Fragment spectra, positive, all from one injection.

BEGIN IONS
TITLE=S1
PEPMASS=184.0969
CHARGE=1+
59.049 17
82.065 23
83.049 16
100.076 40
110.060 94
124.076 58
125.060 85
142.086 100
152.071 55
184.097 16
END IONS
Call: The ion is C9H14NO3+. Confidence 0.99. Eluted at 1.5 min.
Peak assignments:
59.049 = C3H7O+
82.065 = C5H8N+
83.049 = C5H7O+
100.076 = C5H10NO+ (C4H4O2 lost)
110.060 = C6H8NO+ (C3H6O2 lost)
124.076 = C7H10NO+ (C2H4O2 lost)
125.060 = C7H9O2+ (C2H5NO lost)
142.086 = C7H12NO2+ (C2H2O lost)
152.071 = C8H10NO2+ (CH4O lost)
184.097 = C9H14NO3+ precursor

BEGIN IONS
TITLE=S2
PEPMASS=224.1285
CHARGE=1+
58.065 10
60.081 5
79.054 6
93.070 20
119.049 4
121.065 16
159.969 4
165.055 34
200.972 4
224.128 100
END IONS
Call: The ion is C12H18NO3+. Confidence 1.00. Eluted at 1.6 min.
Peak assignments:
58.065 = C3H8N+
60.081 = C3H10N+
79.054 = C6H7+
93.070 = C7H9+
119.049 = C8H7O+
121.065 = C8H9O+
165.055 = C9H9O3+ (C3H9N lost)
224.128 = C12H18NO3+ precursor

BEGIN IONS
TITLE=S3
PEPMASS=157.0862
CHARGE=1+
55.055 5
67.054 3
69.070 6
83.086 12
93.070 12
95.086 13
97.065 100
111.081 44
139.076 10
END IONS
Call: C8H13O3+; most likely C8H12O3 as [M+H]+. No structure assigned. Confidence 0.91. Eluted at 1.7 min.
Peak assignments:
55.055 = C4H7+
69.070 = C5H9+ (C3H4O3 lost)
83.086 = C6H11+ (C2H2O3 lost)
93.070 = C7H9+ (CH2O2 + H2O lost)
95.086 = C7H11+ (CH2O3 lost)
97.065 = C6H9O+ (C2H4O2 lost)
111.081 = C7H11O+ (CH2O2 lost)
139.076 = C8H11O2+ (H2O lost)
Structure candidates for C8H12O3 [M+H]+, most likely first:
4-(3-oxobutyl)oxolan-2-one, CC(=O)CCC1COC(=O)C1, p=0.07
5-(3-oxobutyl)oxolan-2-one, CC(=O)CCC1CCC(=O)O1, p=0.07
5,5-dimethyl-3,3a,6,6a-tetrahydrofuro[3,2-b]furan-2-one, CC1(C)CC2OC(=O)CC2O1, p=0.06
something else, p=0.80

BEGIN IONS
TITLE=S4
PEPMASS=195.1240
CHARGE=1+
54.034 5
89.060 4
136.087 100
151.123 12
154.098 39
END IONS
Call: The ion is C9H15N4O+. Confidence 0.96. Eluted at 1.9 min.
Peak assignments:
54.034 = C3H4N+
136.087 = C7H10N3+ (C2H5NO lost)
154.098 = C7H12N3O+ (C2H3N lost)

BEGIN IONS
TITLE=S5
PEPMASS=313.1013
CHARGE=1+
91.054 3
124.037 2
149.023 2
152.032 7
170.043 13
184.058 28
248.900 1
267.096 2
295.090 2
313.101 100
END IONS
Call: C11H18N2NaO7+; most likely C11H18N2O7 as [M+Na]+. No structure assigned. Class: Carboxylic acids and derivatives. Confidence 0.99. Eluted at 2.1 min.
Peak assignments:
91.054 = C7H7+
124.037 = C4H7NNaO2+
149.023 = C8H5O3+
152.032 = C5H7NNaO3+
170.043 = C5H9NNaO4+
184.058 = C6H11NNaO4+
267.096 = C10H16N2NaO5+ (CH2O2 lost)
295.090 = C11H16N2NaO6+ (H2O lost)
313.101 = C11H18N2NaO7+ precursor

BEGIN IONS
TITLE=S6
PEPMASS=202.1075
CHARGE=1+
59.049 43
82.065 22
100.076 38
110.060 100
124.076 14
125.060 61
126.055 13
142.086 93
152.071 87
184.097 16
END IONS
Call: The ion is C9H16NO4+. Confidence 0.93. Eluted at 2.1 min.
Peak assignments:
59.049 = C3H7O+
82.065 = C5H8N+
100.076 = C5H10NO+
110.060 = C6H8NO+ (C3H8O3 lost)
124.076 = C7H10NO+ (C2H6O3 lost)
125.060 = C7H9O2+ (C2H7NO2 lost)
126.055 = C6H8NO2+ (C3H8O2 lost)
142.086 = C7H12NO2+ (C2H4O2 lost)
152.071 = C8H10NO2+ (CH6O2 lost)
184.097 = C9H14NO3+ (H2O lost)

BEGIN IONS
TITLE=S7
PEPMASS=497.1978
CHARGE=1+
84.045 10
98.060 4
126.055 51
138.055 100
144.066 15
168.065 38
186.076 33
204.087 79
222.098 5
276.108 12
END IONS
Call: [M+H]+ of (NAG)(NAM)-None (C19H32N2O13); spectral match. CC(=O)NC1C(OC2C(CO)OC(O)C(NC(C)=O)C2OC(C)C(=O)O)OC(CO)C(O)C1O. Compound class: Organooxygen compounds. Eluted at 2.1 min.
Peak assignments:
84.045 = C4H6NO+
98.060 = C5H8NO+
126.055 = C6H8NO2+
138.055 = C7H8NO2+
144.066 = C6H10NO3+
168.065 = C8H10NO3+
186.076 = C8H12NO4+
204.087 = C8H14NO5+ HexNAc oxonium
276.108 = C11H18NO7+ (piece *C1C(CO)OC(O)C(NC(C)=O)C1OC(C)C(=O)O)

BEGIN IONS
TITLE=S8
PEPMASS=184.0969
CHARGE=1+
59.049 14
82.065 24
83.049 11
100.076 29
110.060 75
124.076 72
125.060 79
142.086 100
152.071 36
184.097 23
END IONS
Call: The ion is C9H14NO3+. May be an in-source fragment. Confidence 0.99. Eluted at 2.2 min.
Peak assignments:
59.049 = C3H7O+
82.065 = C5H8N+
83.049 = C5H7O+
100.076 = C5H10NO+ (C4H4O2 lost)
110.060 = C6H8NO+ (C3H6O2 lost)
124.076 = C7H10NO+ (C2H4O2 lost)
125.060 = C7H9O2+ (C2H5NO lost)
142.086 = C7H12NO2+ (C2H2O lost)
152.071 = C8H10NO2+ (CH4O lost)
184.097 = C9H14NO3+ precursor

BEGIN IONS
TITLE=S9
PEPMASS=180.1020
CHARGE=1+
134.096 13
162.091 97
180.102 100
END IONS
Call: C10H14NO2+; most likely C10H13NO2 as [M+H]+. No structure assigned. Confidence 0.92. Eluted at 2.2 min.
Peak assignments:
134.096 = C9H12N+ (CH2O2 lost)
162.091 = C10H12NO+ (H2O lost)
180.102 = C10H14NO2+ precursor
Structure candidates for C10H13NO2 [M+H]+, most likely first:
fusaric acid, CCCCc1ccc(C(=O)O)nc1, p=0.06
3-(5-ethyl-2-pyridinyl)propanoic acid, CCc1ccc(CCC(=O)O)nc1, p=0.04
something else, p=0.90

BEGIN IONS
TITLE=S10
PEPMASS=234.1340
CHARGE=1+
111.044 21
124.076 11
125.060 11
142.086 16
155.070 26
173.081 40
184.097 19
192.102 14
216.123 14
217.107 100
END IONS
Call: The ion is C10H20NO5+. Confidence 1.00. Eluted at 2.2 min.
Peak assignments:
111.044 = C6H7O2+
125.060 = C7H9O2+
155.070 = C8H11O3+ (C2H9NO2 lost)
173.081 = C8H13O4+ (C2H7NO lost)
184.097 = C9H14NO3+ (CH6O2 lost)
216.123 = C10H18NO4+ (H2O lost)
217.107 = C10H17O5+ (NH3 lost)

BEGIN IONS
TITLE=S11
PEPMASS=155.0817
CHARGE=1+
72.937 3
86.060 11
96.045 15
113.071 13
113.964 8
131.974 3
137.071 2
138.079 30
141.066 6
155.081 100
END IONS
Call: C7H11N2O2+; most likely C7H10N2O2 as [M+H]+. No structure assigned. Confidence 0.91. Eluted at 2.2 min.
Peak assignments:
86.060 = C4H8NO+ (C3H3NO lost)
96.045 = C5H6NO+ (C2H5NO lost)
113.071 = C5H9N2O+ (C2H2O lost)
137.071 = C7H9N2O+ (H2O lost)
138.079 = C7H10N2O+•
141.066 = C6H9N2O2+ (CH2 lost)
155.081 = C7H11N2O2+ precursor

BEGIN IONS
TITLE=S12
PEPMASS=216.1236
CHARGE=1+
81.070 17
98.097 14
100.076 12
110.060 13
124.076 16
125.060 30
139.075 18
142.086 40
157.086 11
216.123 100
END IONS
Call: The ion is C10H18NO4+. Confidence 1.00. Eluted at 2.2 min.
Peak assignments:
81.070 = C6H9+
98.097 = C6H12N+
100.076 = C5H10NO+
110.060 = C6H8NO+
124.076 = C7H10NO+ (C3H8O3 lost)
125.060 = C7H9O2+ (C3H9NO2 lost)
139.075 = C8H11O2+ (C2H7NO2 lost)
142.086 = C7H12NO2+ (C3H6O2 lost)
157.086 = C8H13O3+ (C2H5NO lost)
216.123 = C10H18NO4+ precursor

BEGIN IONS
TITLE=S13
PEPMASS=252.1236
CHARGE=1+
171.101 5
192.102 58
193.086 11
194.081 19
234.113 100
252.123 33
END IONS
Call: C13H18NO4+; most likely C13H17NO4 as [M+H]+. No structure assigned. Confidence 0.91. Eluted at 2.2 min.
Peak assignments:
171.101 = C9H15O3+ (C4H3NO lost)
192.102 = C11H14NO2+ (C2H4O2 lost)
193.086 = C11H13O3+ (C2H5NO lost)
194.081 = C10H12NO3+ (C3H6O lost)
234.113 = C13H16NO3+ (H2O lost)
252.123 = C13H18NO4+ precursor

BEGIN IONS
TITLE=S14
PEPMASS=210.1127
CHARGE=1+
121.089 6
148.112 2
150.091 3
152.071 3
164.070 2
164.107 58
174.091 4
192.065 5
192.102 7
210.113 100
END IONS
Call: The ion is C11H16NO3+. Confidence 1.00. Eluted at 2.2 min.
Peak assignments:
121.089 = C8H11N+•
150.091 = C9H12NO+ (C2H4O2 lost)
152.071 = C8H10NO2+ (C3H6O lost)
164.107 = C10H14NO+ (CH2O2 lost)
174.091 = C11H12NO+ (2 H2O lost)
192.102 = C11H14NO2+ (H2O lost)
210.113 = C11H16NO3+ precursor

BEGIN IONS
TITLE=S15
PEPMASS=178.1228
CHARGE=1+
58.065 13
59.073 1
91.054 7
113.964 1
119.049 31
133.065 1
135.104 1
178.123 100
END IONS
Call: The ion is C11H16NO+. Class: Benzene and substituted derivatives. Confidence 1.00. Eluted at 2.2 min.
Peak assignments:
58.065 = C3H8N+
91.054 = C7H7+ (C4H9NO lost)
119.049 = C8H7O+ (C3H9N lost)
178.123 = C11H16NO+ precursor

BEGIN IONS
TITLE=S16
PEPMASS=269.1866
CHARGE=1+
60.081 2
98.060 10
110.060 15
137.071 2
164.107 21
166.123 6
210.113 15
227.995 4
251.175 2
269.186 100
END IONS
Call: The ion is C14H25N2O3+. Confidence 0.94. Eluted at 2.2 min.
Peak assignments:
60.081 = C3H10N+
98.060 = C5H8NO+
110.060 = C6H8NO+
137.071 = C7H9N2O+
164.107 = C10H14NO+
166.123 = C10H16NO+
210.113 = C11H16NO3+ (C3H9N lost)
251.175 = C14H23N2O2+ (H2O lost)
269.186 = C14H25N2O3+ precursor

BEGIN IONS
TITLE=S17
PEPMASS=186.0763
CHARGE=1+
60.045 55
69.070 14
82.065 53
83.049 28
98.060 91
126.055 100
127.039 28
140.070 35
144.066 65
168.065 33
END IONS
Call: The ion is C8H12NO4+. Confidence 1.00. Eluted at 2.2 min.
Peak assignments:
60.045 = C2H6NO+
69.070 = C5H9+
82.065 = C5H8N+
83.049 = C5H7O+
98.060 = C5H8NO+ (C3H4O3 lost)
126.055 = C6H8NO2+ (C2H4O2 lost)
127.039 = C6H7O3+ (C2H5NO lost)
140.070 = C7H10NO2+ (CH2O2 lost)
144.066 = C6H10NO3+ (C2H2O lost)
168.065 = C8H10NO3+ (H2O lost)

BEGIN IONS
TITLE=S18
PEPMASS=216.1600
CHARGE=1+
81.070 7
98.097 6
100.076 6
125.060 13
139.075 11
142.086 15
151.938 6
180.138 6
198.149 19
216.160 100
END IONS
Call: C11H22NO3+; most likely C11H21NO3 as [M+H]+. No structure assigned. Confidence 0.89. Eluted at 2.2 min.
Peak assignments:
81.070 = C6H9+
98.097 = C6H12N+
100.076 = C5H10NO+
139.075 = C8H11O2+ (C3H11NO lost)
142.086 = C7H12NO2+ (C4H10O lost)
180.138 = C11H18NO+ (2 H2O lost)
198.149 = C11H20NO2+ (H2O lost)
216.160 = C11H22NO3+ precursor

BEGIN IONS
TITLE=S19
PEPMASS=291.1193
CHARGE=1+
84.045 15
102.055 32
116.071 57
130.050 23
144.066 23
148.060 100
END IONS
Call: The ion is C11H19N2O7+. Class: Carboxylic acids and derivatives. Confidence 1.00. Eluted at 2.3 min.
Peak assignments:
84.045 = C4H6NO+
102.055 = C4H8NO2+
116.071 = C5H10NO2+
130.050 = C5H8NO3+
144.066 = C6H10NO3+
148.060 = C5H10NO4+

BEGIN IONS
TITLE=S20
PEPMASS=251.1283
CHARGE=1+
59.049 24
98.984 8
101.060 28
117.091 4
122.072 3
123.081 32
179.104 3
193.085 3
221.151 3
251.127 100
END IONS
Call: C14H19O4+; most likely C14H18O4 as [M+H]+. No structure assigned. Confidence 0.83. Eluted at 2.3 min.
Peak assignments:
59.049 = C3H7O+
101.060 = C5H9O2+
117.091 = C6H13O2+
193.085 = C11H13O3+ (C3H6O lost)
251.127 = C14H19O4+ precursor

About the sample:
Species named by the depositors: Cyanobacteria
Mass spectrometer: Q Exactive
Preparation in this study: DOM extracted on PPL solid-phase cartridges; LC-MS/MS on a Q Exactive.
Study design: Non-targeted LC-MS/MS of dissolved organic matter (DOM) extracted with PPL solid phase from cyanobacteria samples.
Extract: PPL solid phase extraction
Material: dissolved organic matter PPL extract
Title: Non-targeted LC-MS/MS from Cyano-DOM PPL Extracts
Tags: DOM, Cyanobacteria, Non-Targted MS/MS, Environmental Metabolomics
